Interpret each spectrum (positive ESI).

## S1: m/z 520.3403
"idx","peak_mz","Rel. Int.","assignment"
"1","520.3386","111","precursor"
"2","337.2743","42","C21H37O3+"
"3","185.0787","83",""
"4","184.0751","1000",""
"5","125.0005","58","C2H6O4P+"
"6","104.1088","277","C5H14NO+"
Result: Lipid: LPC 18:2 (C26H50NO7P, [M+H]+). The chain is known only by its carbons and double bonds. tR 6.3 min.

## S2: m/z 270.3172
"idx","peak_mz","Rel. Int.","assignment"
"1","270.3171","1000","precursor"
"2","187.2262","43",""
"3","186.2235","315","C12H28N+ (C6H12 lost)"
"4","184.2090","32","C12H26N+ (C6H14 lost)"
"5","102.1292","26","C6H16N+"
Result: Composition C18H40N+; not identified further. tR 6.2 min.

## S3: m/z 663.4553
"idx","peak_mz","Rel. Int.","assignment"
"1","663.4612","263","precursor"
"2","608.3927","330",""
"3","607.3897","394","C38H56O4P+ (C4H8 lost)"
"4","552.3334","303",""
"5","551.3260","506",""
"6","551.2883","94",""
"7","497.2681","102",""
"8","496.2699","398",""
"9","495.2696","1000","C30H40O4P+"
"10","447.2975","108",""
"11","440.2040","110",""
"12","439.2040","409","C26H32O4P+"
"13","409.2610","72",""
"14","383.1502","85",""
"15","371.2336","71",""
"16","311.2978","74",""
"17","267.1229","107",""
"18","256.9075","70",""
"19","226.9525","72",""
Result: Neutral formula C42H63O4P ([M+H]+); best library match Tris(2,4-di-tert-butylphenyl)phosphate, SMILES CC(C)(C)c1ccc(OP(=O)(Oc2ccc(C(C)(C)C)cc2C(C)(C)C)Oc2ccc(C(C)(C)C)cc2C(C)(C)C)c(C(C)(C)C)c1. A positional isomer or stereoisomer could give the same spectrum. tR 11.5 min.

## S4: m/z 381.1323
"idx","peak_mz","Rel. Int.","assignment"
"1","381.1313","1000","precursor"
"2","179.0000","11",""
"3","150.0642","14",""
"4","149.0609","115","C9H9O2+ (piece *CCOC(=O)c1ccccc1)"
"5","105.0347","48","C7H5O+ benzoyl"
Result: Best structure, with high confidence: Triethylene glycol dibenzoate, O=C(OCCOCCOCCOC(=O)c1ccccc1)c1ccccc1 (C20H22O6, [M+Na]+). tR 6.1 min.
Chance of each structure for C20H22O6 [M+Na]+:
Triethylene glycol dibenzoate, O=C(OCCOCCOCCOC(=O)c1ccccc1)c1ccccc1 0.91
not listed 0.09

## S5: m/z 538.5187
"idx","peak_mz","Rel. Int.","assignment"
"1","453.7840","113",""
"2","426.7992","55",""
"3","408.7883","172",""
"4","381.8017","85",""
"5","379.7851","54",""
"6","363.7899","148",""
"7","336.8062","77",""
"8","318.7922","185",""
"9","283.2844","42",""
"10","282.2807","198","C18H36NO+"
"11","265.2743","185",""
"12","264.2702","1000","C18H34N+"
"13","252.2688","121","C17H34N+"
Result: [M+H]+ of Cer 18:1;O2/16:0, C34H67NO3 (rule-based lipid annotation). tR 10.9 min.

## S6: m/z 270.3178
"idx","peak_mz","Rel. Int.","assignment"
"1","270.3178","1000","precursor"
"2","254.2514","22",""
"3","230.1376","28",""
"4","213.1168","21",""
"5","187.2254","67",""
"6","186.2230","398","C12H28N+ (C6H12 lost)"
"7","184.2083","57","C12H26N+ (C6H14 lost)"
"8","102.1293","18","C6H16N+"
Result: Composition C18H40N+; not identified further. tR 12.1 min.

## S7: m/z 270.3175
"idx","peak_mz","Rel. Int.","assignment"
"1","270.3168","1000","precursor"
"2","187.2249","135",""
"3","186.2244","900","C12H28N+ (C6H12 lost)"
"4","184.2054","62","C12H26N+ (C6H14 lost)"
"5","102.1301","64","C6H16N+"
Result: Composition C18H40N+; not identified further. tR 6.0 min.

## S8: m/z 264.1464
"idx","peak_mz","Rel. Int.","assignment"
"1","246.1358","103","C11H20NO5+ (H2O lost)"
"2","228.1260","148","C11H18NO4+ (2 H2O lost)"
"3","218.1407","59","C10H20NO4+ (CH2O2 lost)"
"4","201.1338","173",""
"5","200.1296","1000","C10H18NO3+ (CH2O2 + H2O lost)"
"6","190.0721","41","C7H12NO5+ (C4H10O lost)"
"7","182.1189","403","C10H16NO2+ (CH6O4 lost)"
"8","164.1113","43",""
"9","144.0673","107","C6H10NO3+"
"10","131.0593","357",""
"11","131.0024","47",""
"12","128.1091","178","C7H14NO+"
"13","114.0554","47","C5H8NO2+"
"14","98.0993","43",""
"15","88.0413","50","C3H6NO2+"
"16","87.0327","205",""
"17","86.0985","87","C5H12N+"
"18","85.0306","63","C4H5O2+"
"19","84.0465","58","C4H6NO+"
Result: Likely formula C11H21NO6 ([M+H]+, ion C11H22NO6+). Class: Carboxylic acids and derivatives. tR 0.4 min.
Chance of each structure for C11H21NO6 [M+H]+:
CC(C)CC(NCC(=O)C(O)C(O)CO)C(=O)O 0.19
CC(C)CC(NCC1(O)OCC(O)C1O)C(=O)O (in silico) 0.16
not listed 0.65

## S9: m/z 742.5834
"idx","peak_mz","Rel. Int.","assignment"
"1","740.5686","106",""
"2","725.8270","58",""
"3","725.5045","59",""
"4","562.5240","84","C36H68NO3+"
"5","546.5268","54","C36H68NO2+"
"6","545.5121","50",""
"7","544.5068","182",""
"8","532.5083","58","C35H66NO2+"
"9","280.2671","107","C18H34NO+"
"10","264.2650","43",""
"11","263.2605","210",""
"12","262.2551","1000","C18H32N+"
"13","250.2552","91","C17H32N+"
"14","245.2267","71","C18H29+"
"15","184.0741","120",""
Result: Likely formula C42H79NO9 ([M+H]+, ion C42H80NO9+). tR 10.0 min.

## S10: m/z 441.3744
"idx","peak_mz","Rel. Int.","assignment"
"1","441.3738","1000","precursor"
"2","424.3596","22",""
"3","423.3644","21","C30H47O+ (H2O lost)"
"4","303.2350","22",""
"5","301.2531","34",""
"6","288.2409","24",""
"7","287.2375","104","C20H31O+"
"8","235.1695","36","C15H23O2+"
"9","234.1961","23",""
"10","233.1890","55","C16H25O+"
"11","205.1957","16",""
"12","191.1809","27","C14H23+"
"13","189.1655","33","C14H21+"
"14","175.1499","30","C13H19+"
"15","163.1495","15","C12H19+"
"16","161.1345","27","C12H17+"
"17","149.1345","29","C11H17+"
"18","149.0960","49","C10H13O+"
"19","147.1207","25",""
"20","137.1346","28","C10H17+"
"21","135.1168","25","C10H15+"
"22","133.1037","16","C10H13+"
"23","123.0828","18",""
"24","121.1035","25","C9H13+"
"25","119.0875","18","C9H11+"
"26","109.1043","21",""
"27","107.0863","22","C8H11+"
"28","95.0858","37","C7H11+"
Result: C30H48O2, [M+H]+: 11-oxo-alpha-amyrin or an isomer (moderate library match). CC1CCC2(C)CCC3(C)C(=CC(=O)C4C5(C)CCC(O)C(C)(C)C5CCC43C)C2C1C. tR 9.0 min.

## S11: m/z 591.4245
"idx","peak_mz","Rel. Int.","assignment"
"1","589.4302","78",""
"2","413.3672","57",""
"3","412.3668","328",""
"4","411.3638","1000","C29H47O+"
Result: Likely formula C35H58O7 ([M+H]+, ion C35H59O7+). tR 8.0 min.
Chance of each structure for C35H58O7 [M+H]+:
CCC(CCC(C)C1CCC2C3C(=O)C=C4CC(OC5OC(CO)C(O)C(O)C5O)CCC4(C)C3CCC12C)C(C)C 0.47
not listed 0.53

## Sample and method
Organism or sample type: Homo sapiens
Acquired on: maXis
Study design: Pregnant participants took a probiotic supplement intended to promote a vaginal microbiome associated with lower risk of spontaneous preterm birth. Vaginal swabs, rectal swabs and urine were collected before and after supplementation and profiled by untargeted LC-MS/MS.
Treatment: after probiotic supplement
Material: vaginal swab
Clinical group: pregnant
Method: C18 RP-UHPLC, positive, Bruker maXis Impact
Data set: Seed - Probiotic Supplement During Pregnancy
